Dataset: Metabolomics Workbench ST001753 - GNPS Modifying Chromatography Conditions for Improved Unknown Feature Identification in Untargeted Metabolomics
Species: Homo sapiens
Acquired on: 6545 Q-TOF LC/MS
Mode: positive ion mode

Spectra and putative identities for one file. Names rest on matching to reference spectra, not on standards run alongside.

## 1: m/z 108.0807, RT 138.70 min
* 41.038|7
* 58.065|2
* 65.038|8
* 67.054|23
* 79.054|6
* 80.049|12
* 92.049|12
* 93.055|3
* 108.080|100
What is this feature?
Putatively 2,6-Dimethylpyridine (C7H9N, [M+H]+): Cc1cccc(C)n1.
Peaks:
  41.038 C3H5+ (loss of C4H5N)
  65.038 C5H5+ (loss of C2H5N)
  67.054 C5H7+ (loss of C2H3N)
  79.054 C6H7+ (loss of CH3N)
  80.049 C5H6N+ (loss of C2H4)
  92.049 C6H6N+ (loss of CH4)
  108.080 C7H10N+ (precursor)

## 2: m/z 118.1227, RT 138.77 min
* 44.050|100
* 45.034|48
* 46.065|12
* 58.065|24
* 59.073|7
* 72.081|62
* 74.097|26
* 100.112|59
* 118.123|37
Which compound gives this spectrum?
[M+H]+, C6H15NO, OCCN(CC)CC, N,N-Diethylethanolamine [level 2].
Peaks:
  44.050 C2H6N+ (loss of C4H10O)
  45.034 C2H5O+ (loss of C4H11N)
  46.065 C2H8N+ (loss of C4H8O)
  58.065 C3H8N+ (loss of C3H8O)
  72.081 C4H10N+ (loss of C2H6O)
  74.097 C4H12N+ (loss of C2H4O)
  100.112 C6H14N+ (loss of H2O)
  118.123 C6H16NO+ (precursor)

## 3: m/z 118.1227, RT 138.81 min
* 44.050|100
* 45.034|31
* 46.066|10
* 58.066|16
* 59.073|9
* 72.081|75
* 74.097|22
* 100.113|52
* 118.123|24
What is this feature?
C6H15NO, seen as [M+H]+. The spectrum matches N,N-Diethylethanolamine, CCN(CC)CCO (MSI level 2).
Peaks:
  44.050 C2H6N+ (loss of C4H10O)
  45.034 C2H5O+ (loss of C4H11N)
  46.066 C2H8N+ (loss of C4H8O)
  58.066 C3H8N+ (loss of C3H8O)
  72.081 C4H10N+ (loss of C2H6O)
  74.097 C4H12N+ (loss of C2H4O)
  100.113 C6H14N+ (loss of H2O)
  118.123 C6H16NO+ (precursor)

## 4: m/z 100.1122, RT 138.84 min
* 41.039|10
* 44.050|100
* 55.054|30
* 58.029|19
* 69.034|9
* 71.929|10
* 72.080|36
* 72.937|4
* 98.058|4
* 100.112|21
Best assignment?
C6H14N+; most likely C6H13N as [M+H]+. No structure assigned. (p = 0.97).
Ranked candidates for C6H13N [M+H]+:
  13% CC1CCCCN1
  6% Cyclohexylamine, NC1CCCCC1
  3% 2,5-dimethylpyrrolidine, CC1CCC(C)N1
  78% something else
Peaks:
  41.039 C3H5+ (loss of C3H9N)
  44.050 C2H6N+ (loss of C4H8)
  55.054 C4H7+ (loss of C2H7N)
  72.080 C4H10N+ (loss of C2H4)
  100.112 C6H14N+ (precursor)

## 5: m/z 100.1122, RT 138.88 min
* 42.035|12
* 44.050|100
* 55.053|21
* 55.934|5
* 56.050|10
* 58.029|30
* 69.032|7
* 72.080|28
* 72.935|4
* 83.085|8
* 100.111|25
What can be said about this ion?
C6H14N+; most likely C6H13N as [M+H]+. No structure assigned. (p = 0.97).
Ranked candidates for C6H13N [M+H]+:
  13% CC1CCCCN1
  6% Cyclohexylamine, NC1CCCCC1
  3% 2,5-dimethylpyrrolidine, CC1CCC(C)N1
  78% something else
Peaks:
  42.035 C2H4N+ (loss of C4H10)
  44.050 C2H6N+ (loss of C4H8)
  55.053 C4H7+ (loss of C2H7N)
  56.050 C3H6N+ (loss of C3H8)
  72.080 C4H10N+ (loss of C2H4)
  83.085 C6H11+ (loss of NH3)
  100.111 C6H14N+ (precursor)

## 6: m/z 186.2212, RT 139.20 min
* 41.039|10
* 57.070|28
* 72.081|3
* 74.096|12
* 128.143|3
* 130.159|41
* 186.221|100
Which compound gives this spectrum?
Tributylamine, C12H27N, [M+H]+, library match (level 2). SMILES CCCCN(CCCC)CCCC.
Peaks:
  57.070 C4H9+ (piece *CCCC)
  72.081 C4H10N+
  74.096 C4H12N+
  128.143 C8H18N+ (piece *N(CCCC)CCCC)
  130.159 C8H20N+ (piece *N(CCCC)CCCC)
  186.221 C12H28N+ (precursor)

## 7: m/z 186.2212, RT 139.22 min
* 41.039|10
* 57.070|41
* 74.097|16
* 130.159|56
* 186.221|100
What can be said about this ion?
Ion formula C12H28N+; adduct and structure open. (p = 1.00).
Peaks:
  41.039 C3H5+
  57.070 C4H9+
  74.097 C4H12N+
  130.159 C8H20N+ (loss of C4H8)
  186.221 C12H28N+ (precursor)

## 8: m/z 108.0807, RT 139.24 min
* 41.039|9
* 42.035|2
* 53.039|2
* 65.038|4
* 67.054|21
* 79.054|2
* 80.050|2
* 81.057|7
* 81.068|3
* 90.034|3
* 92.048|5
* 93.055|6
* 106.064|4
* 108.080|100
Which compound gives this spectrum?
[M+H]+ of C7H9N. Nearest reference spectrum 2,6-Dimethylpyridine, Cc1cccc(C)n1; the fit is partial, so an isomer is as likely.
Peaks:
  41.039 C3H5+ (loss of C4H5N)
  42.035 C2H4N+ (loss of C5H6)
  65.038 C5H5+ (loss of C2H5N)
  67.054 C5H7+ (loss of C2H3N)
  79.054 C6H7+ (loss of CH3N)
  80.050 C5H6N+ (loss of C2H4)
  92.048 C6H6N+ (loss of CH4)
  108.080 C7H10N+ (precursor)

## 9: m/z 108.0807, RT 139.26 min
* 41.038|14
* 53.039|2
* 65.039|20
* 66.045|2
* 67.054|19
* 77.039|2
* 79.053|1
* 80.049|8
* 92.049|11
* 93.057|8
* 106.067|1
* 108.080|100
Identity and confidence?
[M+H]+, C7H9N, Cc1cccc(C)n1, 2,6-Dimethylpyridine [level 2].
Peaks:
  41.038 C3H5+ (loss of C4H5N)
  65.039 C5H5+ (loss of C2H5N)
  67.054 C5H7+ (loss of C2H3N)
  80.049 C5H6N+ (loss of C2H4)
  92.049 C6H6N+ (loss of CH4)
  93.057 C6H7N+•
  108.080 C7H10N+ (precursor)

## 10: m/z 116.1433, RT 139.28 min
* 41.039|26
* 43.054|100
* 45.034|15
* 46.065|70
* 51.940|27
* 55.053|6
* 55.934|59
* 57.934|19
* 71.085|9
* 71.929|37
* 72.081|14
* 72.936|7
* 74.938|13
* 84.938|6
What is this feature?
C7H18N+; most likely C7H17N as [M+H]+. No structure assigned. (p = 0.92).
Ranked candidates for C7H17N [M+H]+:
  10% N,N-dimethylpentan-1-amine, CCCCCN(C)C
  90% something else
Peaks:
  41.039 C3H5+ (loss of C4H13N)
  43.054 C3H7+ (loss of C4H11N)
  46.065 C2H8N+ (loss of C5H10)
  71.085 C5H11+ (loss of C2H7N)
  72.081 C4H10N+ (loss of C3H8)

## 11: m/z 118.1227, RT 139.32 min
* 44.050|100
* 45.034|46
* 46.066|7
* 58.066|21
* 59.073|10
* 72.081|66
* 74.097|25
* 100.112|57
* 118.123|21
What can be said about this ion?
Level 2: N,N-Diethylethanolamine | C6H15NO | [M+H]+ | CCN(CC)CCO.
Peaks:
  44.050 C2H6N+ (loss of C4H10O)
  45.034 C2H5O+ (loss of C4H11N)
  46.066 C2H8N+ (loss of C4H8O)
  58.066 C3H8N+ (loss of C3H8O)
  72.081 C4H10N+ (loss of C2H6O)
  74.097 C4H12N+ (loss of C2H4O)
  100.112 C6H14N+ (loss of H2O)
  118.123 C6H16NO+ (precursor)

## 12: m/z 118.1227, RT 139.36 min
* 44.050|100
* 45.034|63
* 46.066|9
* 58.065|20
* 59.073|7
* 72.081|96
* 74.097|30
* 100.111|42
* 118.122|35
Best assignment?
[M+H]+ of N,N-Diethylethanolamine (C6H15NO); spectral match. CCN(CC)CCO.
Peaks:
  44.050 C2H6N+ (loss of C4H10O)
  45.034 C2H5O+ (loss of C4H11N)
  46.066 C2H8N+ (loss of C4H8O)
  58.065 C3H8N+ (loss of C3H8O)
  72.081 C4H10N+ (loss of C2H6O)
  74.097 C4H12N+ (loss of C2H4O)
  100.111 C6H14N+ (loss of H2O)
  118.122 C6H16NO+ (precursor)

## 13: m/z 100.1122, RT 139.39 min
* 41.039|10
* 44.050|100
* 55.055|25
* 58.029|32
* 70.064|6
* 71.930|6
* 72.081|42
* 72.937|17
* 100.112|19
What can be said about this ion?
C6H14N+; most likely C6H13N as [M+H]+. No structure assigned. (p = 0.97).
Ranked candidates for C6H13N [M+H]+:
  13% CC1CCCCN1
  6% Cyclohexylamine, NC1CCCCC1
  3% 2,5-dimethylpyrrolidine, CC1CCC(C)N1
  78% something else
Peaks:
  41.039 C3H5+ (loss of C3H9N)
  44.050 C2H6N+ (loss of C4H8)
  55.055 C4H7+ (loss of C2H7N)
  70.064 C4H8N+ (loss of C2H6)
  72.081 C4H10N+ (loss of C2H4)
  100.112 C6H14N+ (precursor)

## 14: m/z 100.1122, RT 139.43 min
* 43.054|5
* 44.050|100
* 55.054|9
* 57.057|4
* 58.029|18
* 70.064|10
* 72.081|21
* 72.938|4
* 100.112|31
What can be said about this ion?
C6H14N+; most likely C6H13N as [M+H]+. No structure assigned. (p = 0.97).
Ranked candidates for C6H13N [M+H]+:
  13% CC1CCCCN1
  6% Cyclohexylamine, NC1CCCCC1
  3% 2,5-dimethylpyrrolidine, CC1CCC(C)N1
  78% something else
Peaks:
  43.054 C3H7+ (loss of C3H7N)
  44.050 C2H6N+ (loss of C4H8)
  55.054 C4H7+ (loss of C2H7N)
  70.064 C4H8N+ (loss of C2H6)
  72.081 C4H10N+ (loss of C2H4)
  100.112 C6H14N+ (precursor)

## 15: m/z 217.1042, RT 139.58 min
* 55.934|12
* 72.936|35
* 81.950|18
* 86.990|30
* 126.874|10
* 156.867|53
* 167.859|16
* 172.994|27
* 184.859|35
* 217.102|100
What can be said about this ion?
Not annotated.

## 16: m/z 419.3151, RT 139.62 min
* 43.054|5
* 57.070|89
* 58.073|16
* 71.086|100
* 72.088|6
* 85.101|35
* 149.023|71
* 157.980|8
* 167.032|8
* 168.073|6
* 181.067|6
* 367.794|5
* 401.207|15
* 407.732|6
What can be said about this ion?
[M+H]+ of Bis(3,5,5-trimethylhexyl) phthalate (C26H42O4); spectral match. CC(CCOC(=O)c1ccccc1C(=O)OCCC(C)CC(C)(C)C)CC(C)(C)C Could also be Diisononyl phthalate (CC(C)CCCCCCOC(=O)c1ccccc1C(=O)OCCCCCCC(C)C).
Peaks:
  43.054 C3H7+
  57.070 C4H9+
  71.086 C5H11+
  85.101 C6H13+
  149.023 C8H5O3+

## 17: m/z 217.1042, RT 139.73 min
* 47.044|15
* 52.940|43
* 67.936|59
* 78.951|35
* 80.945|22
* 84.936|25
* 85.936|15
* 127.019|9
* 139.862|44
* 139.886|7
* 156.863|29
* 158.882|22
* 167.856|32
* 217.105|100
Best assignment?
Unassigned.

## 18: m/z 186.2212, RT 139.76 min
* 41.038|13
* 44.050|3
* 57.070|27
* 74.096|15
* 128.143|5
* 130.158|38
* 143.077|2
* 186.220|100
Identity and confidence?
Ion formula C12H28N+; adduct and structure open. Class: Organonitrogen compounds. (p = 1.00).
Peaks:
  41.038 C3H5+
  44.050 C2H6N+
  57.070 C4H9+
  74.096 C4H12N+
  128.143 C8H18N+ (loss of C4H10)
  130.158 C8H20N+ (loss of C4H8)
  186.220 C12H28N+ (precursor)

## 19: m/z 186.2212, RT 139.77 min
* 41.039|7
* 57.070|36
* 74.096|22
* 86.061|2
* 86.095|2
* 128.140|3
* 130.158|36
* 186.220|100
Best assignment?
Ion formula C12H28N+; adduct and structure open. Class: Organonitrogen compounds. (p = 1.00).
Peaks:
  41.039 C3H5+
  57.070 C4H9+
  74.096 C4H12N+
  130.158 C8H20N+ (loss of C4H8)
  186.220 C12H28N+ (precursor)

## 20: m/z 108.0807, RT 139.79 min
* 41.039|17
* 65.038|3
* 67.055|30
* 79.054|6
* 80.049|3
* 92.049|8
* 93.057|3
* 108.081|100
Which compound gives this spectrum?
Ion formula C7H10N+; adduct and structure open. Class: Pyridines and derivatives. (p = 1.00).
Peaks:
  41.039 C3H5+ (loss of C4H5N)
  65.038 C5H5+ (loss of C2H5N)
  67.055 C5H7+ (loss of C2H3N)
  79.054 C6H7+ (loss of CH3N)
  80.049 C5H6N+ (loss of C2H4)
  92.049 C6H6N+ (loss of CH4)
  108.081 C7H10N+ (precursor)

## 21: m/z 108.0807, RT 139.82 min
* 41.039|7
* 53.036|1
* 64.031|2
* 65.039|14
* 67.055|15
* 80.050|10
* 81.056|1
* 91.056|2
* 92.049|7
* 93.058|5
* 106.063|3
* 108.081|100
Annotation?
Neutral formula C7H9N ([M+H]+); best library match 2,6-Dimethylpyridine, SMILES Cc1cccc(C)n1. Regioisomers cannot be ruled out by MS2.
Peaks:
  41.039 C3H5+ (loss of C4H5N)
  65.039 C5H5+ (loss of C2H5N)
  67.055 C5H7+ (loss of C2H3N)
  92.049 C6H6N+ (loss of CH4)
  93.058 C6H7N+•
  108.081 C7H10N+ (precursor)

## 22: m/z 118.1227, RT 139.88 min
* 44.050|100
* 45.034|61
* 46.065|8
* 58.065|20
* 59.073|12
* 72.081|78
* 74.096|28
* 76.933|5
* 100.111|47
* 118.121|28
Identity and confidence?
[M+H]+ of N,N-Diethylethanolamine (C6H15NO); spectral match. CCN(CC)CCO Isomers are not excluded.
Peaks:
  44.050 C2H6N+ (loss of C4H10O)
  45.034 C2H5O+ (loss of C4H11N)
  46.065 C2H8N+ (loss of C4H8O)
  58.065 C3H8N+ (loss of C3H8O)
  72.081 C4H10N+ (loss of C2H6O)
  74.096 C4H12N+ (loss of C2H4O)
  100.111 C6H14N+ (loss of H2O)
  118.121 C6H16NO+ (precursor)

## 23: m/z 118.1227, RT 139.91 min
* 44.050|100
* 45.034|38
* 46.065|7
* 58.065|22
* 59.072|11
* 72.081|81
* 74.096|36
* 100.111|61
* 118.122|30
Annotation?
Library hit: N,N-Diethylethanolamine; C6H15NO; [M+H]+; CCN(CC)CCO. Stereochemistry is not determined.
Peaks:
  44.050 C2H6N+ (loss of C4H10O)
  45.034 C2H5O+ (loss of C4H11N)
  46.065 C2H8N+ (loss of C4H8O)
  58.065 C3H8N+ (loss of C3H8O)
  72.081 C4H10N+ (loss of C2H6O)
  74.096 C4H12N+ (loss of C2H4O)
  100.111 C6H14N+ (loss of H2O)
  118.122 C6H16NO+ (precursor)

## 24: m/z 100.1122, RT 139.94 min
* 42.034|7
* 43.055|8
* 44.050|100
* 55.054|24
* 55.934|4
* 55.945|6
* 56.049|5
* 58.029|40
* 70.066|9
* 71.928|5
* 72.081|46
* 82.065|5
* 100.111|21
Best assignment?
C6H14N+; most likely C6H13N as [M+H]+. No structure assigned. (p = 0.97).
Ranked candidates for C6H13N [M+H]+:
  13% CC1CCCCN1
  6% Cyclohexylamine, NC1CCCCC1
  3% 2,5-dimethylpyrrolidine, CC1CCC(C)N1
  78% something else
Peaks:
  42.034 C2H4N+ (loss of C4H10)
  43.055 C3H7+ (loss of C3H7N)
  44.050 C2H6N+ (loss of C4H8)
  55.054 C4H7+ (loss of C2H7N)
  56.049 C3H6N+ (loss of C3H8)
  72.081 C4H10N+ (loss of C2H4)
  100.111 C6H14N+ (precursor)

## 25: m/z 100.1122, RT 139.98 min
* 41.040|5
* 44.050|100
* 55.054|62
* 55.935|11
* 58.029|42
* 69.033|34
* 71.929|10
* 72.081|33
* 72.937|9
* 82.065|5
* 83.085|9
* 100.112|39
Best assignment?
C6H14N+; most likely C6H13N as [M+H]+. No structure assigned. (p = 0.93).
Ranked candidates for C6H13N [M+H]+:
  23% CC1CCCCN1
  6% 4-Methylpiperidine, CC1CCNCC1
  5% Hexamethyleneimine, C1CCCNCC1
  5% Cyclohexylamine, NC1CCCCC1
  61% something else
Peaks:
  44.050 C2H6N+ (loss of C4H8)
  55.054 C4H7+ (loss of C2H7N)
  72.081 C4H10N+ (loss of C2H4)
  83.085 C6H11+ (loss of NH3)
  100.112 C6H14N+ (precursor)

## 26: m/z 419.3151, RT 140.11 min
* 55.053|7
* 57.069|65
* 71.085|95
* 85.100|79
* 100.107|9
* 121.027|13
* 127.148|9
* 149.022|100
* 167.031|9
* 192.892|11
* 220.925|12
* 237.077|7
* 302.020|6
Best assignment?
Level 2: Bis(3,5,5-trimethylhexyl) phthalate | C26H42O4 | [M+H]+ | CC(CCOC(=O)c1ccccc1C(=O)OCCC(C)CC(C)(C)C)CC(C)(C)C Alternative with the same formula: Diisononyl phthalate (CC(C)CCCCCCOC(=O)c1ccccc1C(=O)OCCCCCCC(C)C).
Peaks:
  57.069 C4H9+
  71.085 C5H11+
  85.100 C6H13+
  127.148 C9H19+
  149.022 C8H5O3+

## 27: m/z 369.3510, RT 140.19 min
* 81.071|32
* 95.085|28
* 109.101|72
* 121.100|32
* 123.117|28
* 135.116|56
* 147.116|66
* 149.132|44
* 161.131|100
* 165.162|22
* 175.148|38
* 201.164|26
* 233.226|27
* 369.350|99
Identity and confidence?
Ion formula C27H45+; adduct and structure open. (p = 1.00).
Peaks:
  95.085 C7H11+
  109.101 C8H13+
  123.117 C9H15+
  135.116 C10H15+
  147.116 C11H15+
  149.132 C11H17+
  161.131 C12H17+
  175.148 C13H19+
  201.164 C15H21+
  233.226 C17H29+
  369.350 C27H45+ (precursor)

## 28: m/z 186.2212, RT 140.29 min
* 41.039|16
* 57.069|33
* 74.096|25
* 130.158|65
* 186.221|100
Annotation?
Ion formula C12H28N+; adduct and structure open. (p = 1.00).
Peaks:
  41.039 C3H5+
  57.069 C4H9+
  74.096 C4H12N+
  130.158 C8H20N+ (loss of C4H8)
  186.221 C12H28N+ (precursor)

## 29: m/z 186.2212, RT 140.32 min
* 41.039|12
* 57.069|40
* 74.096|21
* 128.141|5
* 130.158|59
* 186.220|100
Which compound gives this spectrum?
Ion formula C12H28N+; adduct and structure open. Class: Organonitrogen compounds. (p = 1.00).
Peaks:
  41.039 C3H5+
  57.069 C4H9+
  74.096 C4H12N+
  130.158 C8H20N+ (loss of C4H8)
  186.220 C12H28N+ (precursor)

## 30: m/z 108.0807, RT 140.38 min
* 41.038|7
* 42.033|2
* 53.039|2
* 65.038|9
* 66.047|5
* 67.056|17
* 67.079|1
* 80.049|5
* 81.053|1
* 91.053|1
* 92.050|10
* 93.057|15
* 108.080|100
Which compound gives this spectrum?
[M+H]+, C7H9N, Cc1cccc(C)n1, 2,6-Dimethylpyridine [level 2] Regioisomers cannot be ruled out by MS2.
Peaks:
  41.038 C3H5+ (loss of C4H5N)
  42.033 C2H4N+ (loss of C5H6)
  65.038 C5H5+ (loss of C2H5N)
  80.049 C5H6N+ (loss of C2H4)
  92.050 C6H6N+ (loss of CH4)
  93.057 C6H7N+•
  108.080 C7H10N+ (precursor)

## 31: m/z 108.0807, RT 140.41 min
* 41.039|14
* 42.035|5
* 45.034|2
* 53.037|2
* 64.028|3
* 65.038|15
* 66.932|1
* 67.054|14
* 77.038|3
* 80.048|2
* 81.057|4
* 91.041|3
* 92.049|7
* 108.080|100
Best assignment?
Formula C7H9N, ion [M+H]+. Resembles 2,6-Dimethylpyridine (c1(C)cccc(C)n1) but not peak for peak; possibly an isomer.
Peaks:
  41.039 C3H5+ (loss of C4H5N)
  42.035 C2H4N+ (loss of C5H6)
  65.038 C5H5+ (loss of C2H5N)
  67.054 C5H7+ (loss of C2H3N)
  92.049 C6H6N+ (loss of CH4)
  108.080 C7H10N+ (precursor)

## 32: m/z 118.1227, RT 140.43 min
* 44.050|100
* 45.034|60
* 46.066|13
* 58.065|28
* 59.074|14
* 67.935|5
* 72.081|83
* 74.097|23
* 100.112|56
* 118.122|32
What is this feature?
N,N-Diethylethanolamine, C6H15NO, [M+H]+, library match (level 2). SMILES CCN(CC)CCO Stereochemistry is not determined.
Peaks:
  44.050 C2H6N+ (loss of C4H10O)
  45.034 C2H5O+ (loss of C4H11N)
  46.066 C2H8N+ (loss of C4H8O)
  58.065 C3H8N+ (loss of C3H8O)
  72.081 C4H10N+ (loss of C2H6O)
  74.097 C4H12N+ (loss of C2H4O)
  100.112 C6H14N+ (loss of H2O)
  118.122 C6H16NO+ (precursor)

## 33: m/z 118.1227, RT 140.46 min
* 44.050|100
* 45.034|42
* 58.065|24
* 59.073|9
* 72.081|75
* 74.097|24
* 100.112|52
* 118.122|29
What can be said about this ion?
[M+H]+ of N,N-Diethylethanolamine (C6H15NO); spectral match. CCN(CC)CCO.
Peaks:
  44.050 C2H6N+ (loss of C4H10O)
  45.034 C2H5O+ (loss of C4H11N)
  58.065 C3H8N+ (loss of C3H8O)
  72.081 C4H10N+ (loss of C2H6O)
  74.097 C4H12N+ (loss of C2H4O)
  100.112 C6H14N+ (loss of H2O)
  118.122 C6H16NO+ (precursor)
